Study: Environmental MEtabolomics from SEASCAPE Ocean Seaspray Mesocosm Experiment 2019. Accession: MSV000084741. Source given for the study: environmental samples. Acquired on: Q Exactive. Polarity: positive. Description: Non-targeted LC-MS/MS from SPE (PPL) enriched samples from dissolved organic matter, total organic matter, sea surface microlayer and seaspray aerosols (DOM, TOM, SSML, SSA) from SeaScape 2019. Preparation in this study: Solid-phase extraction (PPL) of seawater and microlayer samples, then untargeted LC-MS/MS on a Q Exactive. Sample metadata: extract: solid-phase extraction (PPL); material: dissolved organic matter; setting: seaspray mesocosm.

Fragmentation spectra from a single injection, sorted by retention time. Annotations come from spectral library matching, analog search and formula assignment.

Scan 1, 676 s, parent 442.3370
{59.0489 ... 100 "C3H7O+"; 68.9584 ... 7; 73.0642 ... 19 "C4H9O+"; 108.9099 ... 6; 115.0747 ... 6 "C6H11O2+"; 116.1053 ... 6; 117.0545 ... 41 "C5H9O3+"; 117.0908 ... 76 "C6H13O2+"; 131.0703 ... 49 "C6H11O3+"; 145.0846 ... 13; 150.9845 ... 7; 152.0177 ... 7; 170.1533 ... 16 "C10H20NO+"; 196.1323 ... 19 "C11H18NO2+"; 198.1489 ... 24 "C11H20NO2+"; 210.1477 ... 8 "C12H20NO2+"; 219.9719 ... 5; 273.1201 ... 6; 284.0914 ... 11; 285.0918 ... 10; 317.1202 ... 11; 338.1819 ... 7; 390.7657 ... 6}
ID: The ion is C21H48NO8+. Class: Organooxygen compounds.

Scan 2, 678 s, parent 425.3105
{57.0332 ... 5 "C3H5O+"; 59.0489 ... 100 "C3H7O+"; 99.0798 ... 4 "C6H11O+"; 115.0748 ... 4 "C6H11O2+"; 117.0908 ... 41 "C6H13O2+"; 135.0802 ... 2; 135.1010 ... 2; 149.0951 ... 2; 151.0741 ... 2; 175.1326 ... 2 "C9H19O3+"; 185.0953 ... 2; 193.0491 ... 3; 316.0901 ... 5; 389.2054 ... 4}
ID: Level 2: PPG (7) | C21H44O8 | [M+H]+ | CC(O)COC(C)COC(C)COC(C)COC(C)COC(C)COC(C)CO

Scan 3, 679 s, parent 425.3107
{57.0332 ... 4 "C3H5O+"; 59.0489 ... 100 "C3H7O+"; 77.0590 ... 2; 81.0692 ... 3; 97.0641 ... 2; 99.0797 ... 4; 101.0951 ... 3; 115.0747 ... 4 "C6H11O2+"; 117.0541 ... 2; 117.0909 ... 40 "C6H13O2+"; 135.0798 ... 2; 145.1008 ... 2; 149.0221 ... 2; 159.1145 ... 2; 175.1312 ... 3; 193.0484 ... 4; 197.1341 ... 2; 199.1111 ... 3; 207.0640 ... 2; 256.0574 ... 2; 316.0900 ... 7; 389.2060 ... 3}
ID: [M+H]+ of C21H44O8. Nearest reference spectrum PPG (7), CC(O)COC(C)COC(C)COC(C)COC(C)COC(C)COC(C)CO; the fit is partial, so an isomer is as likely.

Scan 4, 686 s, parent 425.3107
{57.0333 ... 5 "C3H5O+"; 59.0490 ... 100 "C3H7O+"; 60.0522 ... 5; 99.0797 ... 3; 112.1113 ... 3; 115.0753 ... 4 "C6H11O2+"; 117.0909 ... 40 "C6H13O2+"; 118.0935 ... 3; 145.1005 ... 2; 149.0223 ... 2; 175.1315 ... 2; 193.0490 ... 3; 316.0905 ... 12; 387.2328 ... 3}
ID: C21H44O8, seen as [M+H]+. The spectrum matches PPG (7), CC(O)COC(C)COC(C)COC(C)COC(C)COC(C)COC(C)CO (MSI level 2).

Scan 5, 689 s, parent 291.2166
{57.0333 ... 100 "C3H5O+"; 59.0489 ... 63 "C3H7O+"; 81.0697 ... 27 "C6H9+"; 97.0645 ... 15 "C6H9O+"; 99.0804 ... 26 "C6H11O+"; 115.0752 ... 53 "C6H11O2+"; 117.0909 ... 15 "C6H13O2+"; 133.1016 ... 8 "C10H13+"; 149.0960 ... 9 "C10H13O+"; 157.1015 ... 8 "C12H13+"; 157.1222 ... 21 "C9H17O2+"; 161.0956 ... 11; 173.0965 ... 8; 175.1122 ... 9 "C12H15O+"; 185.1322 ... 11; 189.0914 ... 8; 189.1268 ... 13 "C13H17O+"; 199.1121 ... 9; 203.1066 ... 8; 205.1226 ... 24; 213.1272 ... 10; 217.1230 ... 8; 231.0983 ... 13; 231.1370 ... 16; 245.1174 ... 8; 245.1523 ... 16; 273.1476 ... 17; 273.1853 ... 10}
ID: Likely formula C15H30O5 ([M+H]+, ion C15H31O5+).
Candidates, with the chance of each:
  C=CCOCC(C)OCC(C)OCC(C)OCC(C)O as [M+H]+, p=0.24
  2-[2-[2-(2-prop-2-enoxypropoxy)propoxy]propoxy]propan-1-ol, C=CCOC(C)COC(C)COC(C)COC(C)CO as [M+H]+, p=0.08
  PPG (5), CC(O)COC(C)COC(C)COC(C)COC(C)CO as [M+H-H2O]+, p=0.04
  none of these, p=0.64

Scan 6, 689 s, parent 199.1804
{72.0442 ... 4; 74.0962 ... 100 "C4H12N+"; 83.0853 ... 6 "C6H11+"; 100.0755 ... 54 "C5H10NO+ (C6H13N lost)"; 117.1022 ... 6 "C5H13N2O+ (C6H10 lost)"; 143.0855 ... 2; 171.0805 ... 3; 171.1167 ... 2; 187.0544 ... 3; 193.0650 ... 4; 199.1805 ... 98 "C11H23N2O+ (precursor)"}
ID: Likely formula C11H22N2O ([M+H]+, ion C11H23N2O+). Class: Organic carbonic acids and derivatives.
Candidates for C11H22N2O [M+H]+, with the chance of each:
  3-cyclohexyl-1,1-diethylurea, CCN(CC)C(=O)NC1CCCCC1, p=0.46
  none of these, p=0.54

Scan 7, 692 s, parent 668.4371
{81.0697 ... 15 "C6H9+"; 88.0391 ... 100 "C3H6NO2+"; 95.0854 ... 16 "C7H11+"; 101.0595 ... 14 "C5H9O2+"; 107.0853 ... 29 "C8H11+"; 109.1008 ... 20 "C8H13+"; 111.0803 ... 34 "C7H11O+"; 119.0855 ... 26 "C9H11+"; 121.1010 ... 50 "C9H13+"; 133.1012 ... 25 "C10H13+"; 135.0801 ... 16 "C9H11O+"; 135.1167 ... 26 "C10H15+"; 137.0959 ... 28 "C9H13O+"; 145.1010 ... 15 "C11H13+"; 147.1171 ... 16 "C11H15+"; 151.1115 ... 15 "C10H15O+"; 153.0910 ... 19 "C9H13O2+"; 155.1066 ... 43 "C9H15O2+"; 161.0959 ... 23 "C11H13O+"; 163.1120 ... 15 "C11H15O+"; 167.1069 ... 24 "C10H15O2+"; 175.1483 ... 26 "C13H19+"; 211.1326 ... 24 "C12H19O3+"; 211.1687 ... 15 "C13H23O2+"; 238.1796 ... 15 "C14H24NO2+"; 280.1910 ... 48 "C16H26NO3+"; 298.2009 ... 90 "C16H28NO4+"; 376.2838 ... 17 "C23H38NO3+"}
ID: Best ion formula, uncertain: C36H62NO10+.

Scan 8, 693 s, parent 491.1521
{95.0845 ... 3; 107.0840 ... 3; 119.0853 ... 2; 129.0523 ... 6 "C4H10NaO3+"; 133.1009 ... 3; 135.0797 ... 3; 138.9991 ... 3; 145.1010 ... 3; 151.0737 ... 3; 159.0803 ... 3; 161.0955 ... 3; 189.1253 ... 3; 193.0491 ... 4 "C10H9O4+"; 201.1275 ... 2; 227.0525 ... 46 "C8H12NaO6+"; 237.0717 ... 2; 255.0827 ... 3; 277.0681 ... 39 "C12H14NaO6+"; 325.1252 ... 11 "C14H22NaO7+"; 375.0687 ... 100 "C16H16NaO9+"; 375.1340 ... 14; 376.0707 ... 4; 393.1512 ... 22 "C18H26NaO8+ (C4H2O3 lost)"; 409.9606 ... 4; 473.1727 ... 3; 491.1492 ... 63 "C22H28NaO11+ (precursor)"}
ID: Likely formula C22H28O11 ([M+Na]+, ion C22H28NaO11+).

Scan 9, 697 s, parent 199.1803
{72.0442 ... 4; 74.0961 ... 100 "C4H12N+"; 83.0853 ... 5 "C6H11+"; 100.0754 ... 54 "C5H10NO+ (C6H13N lost)"; 117.1020 ... 6 "C5H13N2O+ (C6H10 lost)"; 199.1803 ... 88 "C11H23N2O+ (precursor)"}
ID: Likely formula C11H22N2O ([M+H]+, ion C11H23N2O+). Class: Organic carbonic acids and derivatives.
Candidates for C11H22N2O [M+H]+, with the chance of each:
  3-cyclohexyl-1,1-diethylurea, CCN(CC)C(=O)NC1CCCCC1, p=0.20
  none of these, p=0.80

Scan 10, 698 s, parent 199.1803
{72.0443 ... 3; 74.0962 ... 100 "C4H12N+"; 83.0854 ... 6 "C6H11+"; 100.0755 ... 54 "C5H10NO+ (C6H13N lost)"; 117.1021 ... 6 "C5H13N2O+ (C6H10 lost)"; 199.1806 ... 91 "C11H23N2O+ (precursor)"}
ID: Likely formula C11H22N2O ([M+H]+, ion C11H23N2O+). Class: Organic carbonic acids and derivatives.
Candidates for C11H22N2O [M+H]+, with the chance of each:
  3-cyclohexyl-1,1-diethylurea, CCN(CC)C(=O)NC1CCCCC1, p=0.20
  none of these, p=0.80

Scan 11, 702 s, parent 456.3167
{59.0490 ... 38 "C3H7O+"; 103.0753 ... 14 "C5H11O2+"; 117.0905 ... 6 "C6H13O2+"; 131.0703 ... 100 "C6H11O3+"; 227.0516 ... 4}
ID: Likely formula C21H42O9 ([M+NH4]+, ion C21H46NO9+). Class: Organooxygen compounds.
Candidates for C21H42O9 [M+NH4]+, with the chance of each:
  CC(O)COC(C)COC(C)COC(C)COC(C)COC(C)COC(C)C(=O)O (in silico), p=0.15
  CC(O)COC(C)COC(C)COC(C)COC(C)COC(C)COCCC(=O)O, p=0.05
  none of these, p=0.80

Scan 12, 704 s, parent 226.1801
{81.0697 ... 3 "C6H9+"; 83.0853 ... 3 "C6H11+"; 95.0853 ... 2 "C7H11+"; 97.1010 ... 2 "C7H13+"; 107.0854 ... 2; 110.0964 ... 2; 121.1009 ... 2 "C9H13+"; 137.1326 ... 1; 138.0912 ... 3 "C8H12NO+ (C5H12O lost)"; 163.1481 ... 6 "C12H19+ (CH5NO2 lost)"; 165.1277 ... 1; 173.1326 ... 1; 180.1747 ... 22 "C12H22N+ (CH2O2 lost)"; 181.1588 ... 2 "C12H21O+ (CH3NO lost)"; 198.1854 ... 4 "C12H24NO+ (CO lost)"; 208.1696 ... 54 "C13H22NO+ (H2O lost)"; 226.1801 ... 100 "C13H24NO2+ (precursor)"}
ID: The ion is C13H24NO2+.

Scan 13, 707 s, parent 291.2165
{57.0333 ... 100 "C3H5O+"; 59.0489 ... 35 "C3H7O+"; 69.0694 ... 4; 75.0435 ... 4; 79.0538 ... 4; 81.0696 ... 19 "C6H9+"; 97.0647 ... 11 "C6H9O+"; 99.0802 ... 22 "C6H11O+"; 115.0752 ... 31 "C6H11O2+"; 117.0906 ... 4 "C6H13O2+"; 135.0799 ... 4; 157.1220 ... 13 "C9H17O2+"; 171.1161 ... 4; 175.1114 ... 4 "C12H15O+"; 185.1325 ... 5; 189.0911 ... 6; 203.1063 ... 6; 205.1220 ... 4; 213.1273 ... 4; 217.0862 ... 4; 217.1217 ... 4; 227.1428 ... 4; 231.1003 ... 10; 231.1366 ... 10; 245.1173 ... 4; 245.1533 ... 10; 259.0960 ... 5; 273.1457 ... 6}
ID: Likely formula C15H30O5 ([M+H]+, ion C15H31O5+).
Candidates, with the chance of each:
  C=CCOCC(C)OCC(C)OCC(C)OCC(C)O as [M+H]+, p=0.24
  2-[2-[2-(2-prop-2-enoxypropoxy)propoxy]propoxy]propan-1-ol, C=CCOC(C)COC(C)COC(C)COC(C)CO as [M+H]+, p=0.08
  PPG (5), CC(O)COC(C)COC(C)COC(C)COC(C)CO as [M+H-H2O]+, p=0.04
  none of these, p=0.64

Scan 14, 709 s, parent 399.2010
{59.0489 ... 6 "C3H7O+"; 69.0697 ... 3; 99.0074 ... 24 "C4H3O3+"; 149.0232 ... 87 "C8H5O3+"; 157.0493 ... 20 "C7H9O4+"; 159.1170 ... 2; 163.0386 ... 6 "C9H7O3+"; 167.0334 ... 3; 189.0545 ... 37 "C11H9O3+"; 195.0615 ... 2; 201.0906 ... 2; 207.0650 ... 100 "C11H11O4+"; 209.0793 ... 6; 213.0736 ... 5; 225.0751 ... 3; 247.0961 ... 9; 265.1062 ... 19 "C14H17O5+"; 283.0800 ... 3; 295.1135 ... 7; 299.1096 ... 3; 323.1487 ... 70 "C17H23O6+ (C3H8O2 lost)"}
ID: Likely formula C20H30O8 ([M+H]+, ion C20H31O8+). Class: Benzene and substituted derivatives.
Candidates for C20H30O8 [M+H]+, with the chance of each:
  bis[2-(2-hydroxypropoxy)propyl] benzene-1,4-dicarboxylate, CC(O)COC(C)COC(=O)c1ccc(C(=O)OCC(C)OCC(C)O)cc1, p=0.31
  CC(O)COCC(C)OC(=O)c1ccc(C(=O)OC(C)COCC(C)O)cc1, p=0.12
  bis[3-(3-hydroxypropoxy)propyl] benzene-1,4-dicarboxylate, O=C(OCCCOCCCO)c1ccc(C(=O)OCCCOCCCO)cc1, p=0.04
  none of these, p=0.53

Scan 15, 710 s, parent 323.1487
{133.0285 ... 2; 149.0233 ... 100 "C8H5O3+"; 163.0390 ... 35 "C9H7O3+"; 181.0863 ... 4; 189.0546 ... 55 "C11H9O3+"; 193.0500 ... 2; 197.0813 ... 3; 199.0744 ... 3; 203.1068 ... 2; 207.0651 ... 70 "C11H11O4+"; 217.0860 ... 7 "C13H13O3+"; 217.1223 ... 2; 221.1171 ... 3; 225.0755 ... 3; 231.1015 ... 9 "C14H15O3+ (C3H8O3 lost)"; 235.0957 ... 3; 245.1174 ... 3; 247.0961 ... 6 "C14H15O4+ (C3H8O2 lost)"; 249.1111 ... 7 "C14H17O4+ (C3H6O2 lost)"; 259.0978 ... 4; 263.1258 ... 5; 273.1129 ... 3; 283.0808 ... 6; 291.1220 ... 5 "C16H19O5+ (CH4O lost)"; 323.1476 ... 24 "C17H23O6+ (precursor)"}
ID: Likely formula C17H22O6 ([M+H]+, ion C17H23O6+).

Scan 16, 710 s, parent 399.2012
{59.0489 ... 9 "C3H7O+"; 69.0695 ... 4; 99.0074 ... 28 "C4H3O3+"; 107.0855 ... 2; 149.0233 ... 86 "C8H5O3+"; 157.0495 ... 26 "C7H9O4+"; 157.1010 ... 2; 163.0393 ... 5 "C9H7O3+"; 167.0334 ... 3; 187.1110 ... 2; 189.0545 ... 34 "C11H9O3+"; 195.0630 ... 3; 207.0651 ... 100 "C11H11O4+"; 209.0789 ... 8; 213.0735 ... 8; 225.0744 ... 4 "C11H13O5+"; 247.0956 ... 9; 265.1063 ... 14 "C14H17O5+"; 283.0805 ... 2; 295.1147 ... 12; 299.1105 ... 3; 323.1487 ... 73 "C17H23O6+ (C3H8O2 lost)"}
ID: Likely formula C20H30O8 ([M+H]+, ion C20H31O8+). Class: Benzene and substituted derivatives.
Candidates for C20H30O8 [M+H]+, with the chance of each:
  bis[2-(2-hydroxypropoxy)propyl] benzene-1,4-dicarboxylate, CC(O)COC(C)COC(=O)c1ccc(C(=O)OCC(C)OCC(C)O)cc1, p=0.31
  CC(O)COCC(C)OC(=O)c1ccc(C(=O)OC(C)COCC(C)O)cc1, p=0.12
  bis[3-(3-hydroxypropoxy)propyl] benzene-1,4-dicarboxylate, O=C(OCCCOCCCO)c1ccc(C(=O)OCCCOCCCO)cc1, p=0.04
  none of these, p=0.53

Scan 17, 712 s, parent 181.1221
{81.0698 ... 1 "C6H9+"; 93.0697 ... 2 "C7H9+ (C4H8O2 lost)"; 95.0853 ... 3 "C7H11+ (C4H6O2 lost)"; 107.0854 ... 5 "C8H11+ (C3H6O2 lost)"; 109.1012 ... 1 "C8H13+ (C3H4O2 lost)"; 119.0859 ... 1 "C9H11+ (C2H6O2 lost)"; 121.0649 ... 1; 121.1011 ... 5 "C9H13+ (C2H4O2 lost)"; 123.0804 ... 1 "C8H11O+ (C3H6O lost)"; 125.0598 ... 2 "C7H9O2+ (C4H8 lost)"; 135.0808 ... 1; 135.1169 ... 15 "C10H15+ (CH2O2 lost)"; 137.1325 ... 1 "C10H17+ (CO2 lost)"; 139.0754 ... 3 "C8H11O2+ (C3H6 lost)"; 145.1012 ... 3 "C11H13+ (2 H2O lost)"; 153.0694 ... 1; 153.1274 ... 1 "C10H17O+ (CO lost)"; 163.1118 ... 14 "C11H15O+ (H2O lost)"; 165.0700 ... 1; 166.0780 ... 2; 181.1223 ... 100 "C11H17O2+ (precursor)"}
ID: [M+H]+ of Dihydroactinidiolide (C11H16O2); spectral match. CC1(C)CCCC2(C)OC(=O)C=C12

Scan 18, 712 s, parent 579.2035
{85.1173 ... 4; 129.0523 ... 12 "C4H10NaO3+"; 140.1071 ... 11; 184.0719 ... 4; 193.0491 ... 5 "C10H9O4+"; 227.0525 ... 100 "C8H12NaO6+"; 228.0544 ... 4; 255.0837 ... 6 "C10H16NaO6+"; 295.1135 ... 5; 325.1256 ... 34 "C14H22NaO7+"; 365.1205 ... 78 "C16H22NaO8+"; 375.1402 ... 20 "C18H24NaO7+"; 417.6868 ... 3; 463.1206 ... 70 "C20H24NaO11+"; 491.1526 ... 6; 547.3712 ... 5; 579.2067 ... 88 "C26H36NaO13+ (precursor)"}
ID: Likely formula C26H36O13 ([M+Na]+, ion C26H36NaO13+).

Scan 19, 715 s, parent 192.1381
{100.0755 ... 5 "C5H10NO+ (C7H8 lost)"; 119.0489 ... 82 "C8H7O+ (C4H11N lost)"; 192.1380 ... 100 "C12H18NO+ (precursor)"}
ID: The ion is C12H18NO+. Class: Benzene and substituted derivatives.

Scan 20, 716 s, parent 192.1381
{100.0754 ... 5 "C5H10NO+ (C7H8 lost)"; 119.0489 ... 84 "C8H7O+ (C4H11N lost)"; 192.1381 ... 100 "C12H18NO+ (precursor)"}
ID: The ion is C12H18NO+. Class: Benzene and substituted derivatives.

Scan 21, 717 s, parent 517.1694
{131.0493 ... 2; 133.0282 ... 5 "C8H5O2+"; 149.0233 ... 100 "C8H5O3+"; 175.0388 ... 10 "C10H7O3+"; 177.0546 ... 2; 191.0702 ... 6 "C11H11O3+"; 193.0494 ... 61 "C10H9O4+"; 219.0648 ... 6 "C12H11O4+"; 255.0845 ... 2; 263.0911 ... 3; 341.0654 ... 47 "C18H13O7+"; 343.0790 ... 2; 359.0761 ... 30 "C18H15O8+"; 385.0917 ... 56 "C20H17O8+"; 429.1178 ... 26 "C22H21O9+ (C4H8O2 lost)"; 473.1458 ... 3}
ID: Likely formula C26H28O11 ([M+H]+, ion C26H29O11+). Class: Carboxylic acids and derivatives.
Candidates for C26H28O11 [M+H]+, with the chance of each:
  O=C1OCCOCCOCCOC(=O)c2ccc(cc2)C(=O)OCCOCCOC(=O)c2ccc1cc2 (in silico), p=0.09
  O=C1OCCOCCOCCOCCOC(=O)c2ccc(cc2)C(=O)OCCOC(=O)c2ccc1cc2 (in silico), p=0.03
  none of these, p=0.88

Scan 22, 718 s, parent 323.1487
{149.0233 ... 100 "C8H5O3+"; 163.0390 ... 27 "C9H7O3+"; 181.0859 ... 6 "C10H13O3+"; 189.0546 ... 37 "C11H9O3+"; 189.0898 ... 3; 193.0500 ... 4 "C10H9O4+"; 197.0810 ... 5 "C10H13O4+"; 199.0751 ... 7; 203.1064 ... 5 "C13H15O2+"; 207.0651 ... 54 "C11H11O4+"; 213.0909 ... 3; 217.0858 ... 13 "C13H13O3+"; 217.1202 ... 2; 221.0804 ... 3; 221.1161 ... 6 "C13H17O3+"; 227.0717 ... 3; 231.1013 ... 16 "C14H15O3+ (C3H8O3 lost)"; 235.0957 ... 4 "C13H15O4+ (C4H8O2 lost)"; 241.0859 ... 3; 245.1166 ... 4; 247.0966 ... 6 "C14H15O4+ (C3H8O2 lost)"; 249.1115 ... 11 "C14H17O4+ (C3H6O2 lost)"; 259.0964 ... 5 "C15H15O4+ (C2H8O2 lost)"; 263.1269 ... 12 "C15H19O4+ (C2H4O2 lost)"; 273.1115 ... 3; 283.0806 ... 5; 291.1225 ... 7 "C16H19O5+ (CH4O lost)"; 323.1477 ... 20 "C17H23O6+ (precursor)"}
ID: Likely formula C17H22O6 ([M+H]+, ion C17H23O6+).
